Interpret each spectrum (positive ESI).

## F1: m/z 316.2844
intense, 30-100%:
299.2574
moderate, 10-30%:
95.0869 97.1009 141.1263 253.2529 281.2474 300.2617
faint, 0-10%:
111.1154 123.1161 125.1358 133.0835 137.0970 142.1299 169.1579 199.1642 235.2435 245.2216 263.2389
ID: C18H38NO3+; most likely C18H34O3 as [M+NH4]+. No structure assigned. Confidence 0.96. Retention 6.6 min.
Peak formulas, by exact mass: 97.1009 = C7H13+ | 123.1161 = C9H15+ | 141.1263 = C9H17O+ | 169.1579 = C11H21O+ | 253.2529 = C17H33O+ (CH5NO2 lost) | 281.2474 = C18H33O2+ (H2O + NH3 lost) | 299.2574 = C18H35O3+ (NH3 lost)
Ranked candidates for C18H34O3 [M+NH4]+: 10-Oxooctadecanoic acid, CCCCCCCCC(=O)CCCCCCCCC(=O)O 28% | FA 18:1+1O, CCCCCCCCC1OC1CCCCCCCC(=O)O 5% | not listed 67%

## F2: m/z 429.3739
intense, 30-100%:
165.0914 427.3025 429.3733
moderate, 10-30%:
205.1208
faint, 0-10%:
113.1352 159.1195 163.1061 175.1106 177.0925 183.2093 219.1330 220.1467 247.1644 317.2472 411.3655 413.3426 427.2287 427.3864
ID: Composition C29H49O2+; not identified further. Confidence 0.95. Retention 9.7 min.
Peak formulas, by exact mass: 165.0914 = C10H13O2+ | 175.1106 = C12H15O+ | 205.1208 = C13H17O2+ | 317.2472 = C21H33O2+ | 413.3426 = C28H45O2+ (CH4 lost) | 429.3733 = precursor

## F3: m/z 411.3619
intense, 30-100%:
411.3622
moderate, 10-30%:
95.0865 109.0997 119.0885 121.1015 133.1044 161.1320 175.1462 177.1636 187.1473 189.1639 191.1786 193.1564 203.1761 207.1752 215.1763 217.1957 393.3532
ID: Composition C29H47O+; not identified further. Confidence 0.98. Retention 7.3 min.
Peak formulas, by exact mass: 121.1015 = C9H13+ | 161.1320 = C12H17+ | 177.1636 = C13H21+ | 187.1473 = C14H19+ | 189.1639 = C14H21+ | 191.1786 = C14H23+ | 207.1752 = C14H23O+ | 217.1957 = C16H25+ | 393.3532 = C29H45+ (H2O lost) | 411.3622 = precursor
Ranked candidates for C29H46O [M+H]+: CC1(C)CCC2=C(C1)C1CCC3C4(C)CCC(=O)C(C)(C)C4CCC3(C)C1(C)CC2 6% | CC1CCC2(C)CCC3(C)C(=CCC4C5(C)CCC(=O)C(C)C5CCC43C)C2C1C 5% | not listed 89%

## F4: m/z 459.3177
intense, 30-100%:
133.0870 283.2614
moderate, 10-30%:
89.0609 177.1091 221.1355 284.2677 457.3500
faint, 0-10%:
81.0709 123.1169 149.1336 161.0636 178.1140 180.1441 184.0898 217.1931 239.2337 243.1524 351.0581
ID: No confident match or formula. Retention 7.4 min.

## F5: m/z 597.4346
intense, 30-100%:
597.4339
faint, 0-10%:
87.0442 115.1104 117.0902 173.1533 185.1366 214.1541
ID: Composition C32H62NaO8+; not identified further. This ion alone may not settle the call. Confidence 0.90. Retention 8.8 min.
Peak formulas, by exact mass: 87.0442 = C4H7O2+ | 117.0902 = C6H13O2+ | 173.1533 = C10H21O2+ | 597.4339 = precursor

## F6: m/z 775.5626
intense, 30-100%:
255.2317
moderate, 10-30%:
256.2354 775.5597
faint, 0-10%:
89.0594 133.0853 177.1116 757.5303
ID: No annotation. Retention 6.8 min.

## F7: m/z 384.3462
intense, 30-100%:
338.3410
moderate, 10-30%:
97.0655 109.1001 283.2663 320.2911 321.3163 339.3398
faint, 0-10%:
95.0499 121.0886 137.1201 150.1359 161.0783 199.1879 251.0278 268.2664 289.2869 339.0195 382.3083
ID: Composition C23H46NO3+; not identified further. Confidence 0.99. Retention 7.7 min.
Peak formulas, by exact mass: 95.0499 = C6H7O+ | 97.0655 = C6H9O+ | 109.1001 = C8H13+ | 289.2869 = C21H37+ (C2H9NO3 lost) | 321.3163 = C22H41O+ (CH5NO2 lost) | 338.3410 = C22H44NO+ (CH2O2 lost)

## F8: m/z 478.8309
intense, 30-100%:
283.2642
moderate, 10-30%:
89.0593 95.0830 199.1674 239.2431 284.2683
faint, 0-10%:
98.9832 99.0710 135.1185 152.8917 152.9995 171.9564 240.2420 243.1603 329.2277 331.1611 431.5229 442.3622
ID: No annotation. Retention 7.4 min.

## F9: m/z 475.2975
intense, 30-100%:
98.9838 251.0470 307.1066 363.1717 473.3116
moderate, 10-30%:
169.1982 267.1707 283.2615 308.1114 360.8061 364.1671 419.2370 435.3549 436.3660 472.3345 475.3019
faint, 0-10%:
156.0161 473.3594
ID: Composition C28H44O4P+; not identified further. Confidence 0.90. Retention 9.1 min.
Peak formulas, by exact mass: 98.9838 = H4O4P+ | 251.0470 = C12H12O4P+ | 267.1707 = C12H28O4P+ | 363.1717 = C20H28O4P+ | 475.3019 = precursor
Ranked candidates for C28H43O4P [M+H]+: CC(C)(C)CC(C)(C)c1ccc(OP(=O)(O)Oc2ccc(C(C)(C)CC(C)(C)C)cc2)cc1 15% | bis(2,4-ditert-butylphenyl) hydrogen phosphate, CC(C)(C)c1ccc(OP(=O)(O)Oc2ccc(C(C)(C)C)cc2C(C)(C)C)c(C(C)(C)C)c1 5% | bis(4-octylphenyl) hydrogen phosphate, CCCCCCCCc1ccc(OP(=O)(O)Oc2ccc(CCCCCCCC)cc2)cc1 3% | not listed 77%

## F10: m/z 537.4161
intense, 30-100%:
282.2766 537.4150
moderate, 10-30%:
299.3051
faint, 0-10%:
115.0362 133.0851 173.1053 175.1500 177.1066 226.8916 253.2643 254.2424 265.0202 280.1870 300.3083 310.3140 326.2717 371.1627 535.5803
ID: Unknown. Retention 9.3 min.

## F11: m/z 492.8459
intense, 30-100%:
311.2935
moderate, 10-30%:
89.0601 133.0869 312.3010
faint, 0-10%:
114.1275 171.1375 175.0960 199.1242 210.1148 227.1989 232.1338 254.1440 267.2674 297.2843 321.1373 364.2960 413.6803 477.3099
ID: Unassigned. Retention 7.9 min.

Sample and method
Organism or sample type: Homo sapiens
Instrument: maXis
Study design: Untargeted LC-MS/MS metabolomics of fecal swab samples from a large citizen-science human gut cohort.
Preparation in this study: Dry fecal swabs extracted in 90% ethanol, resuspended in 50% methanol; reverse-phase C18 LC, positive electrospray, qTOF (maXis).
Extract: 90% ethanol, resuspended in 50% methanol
Clinical group: healthy
Material: feces
Project: AmericanGut3K dataset
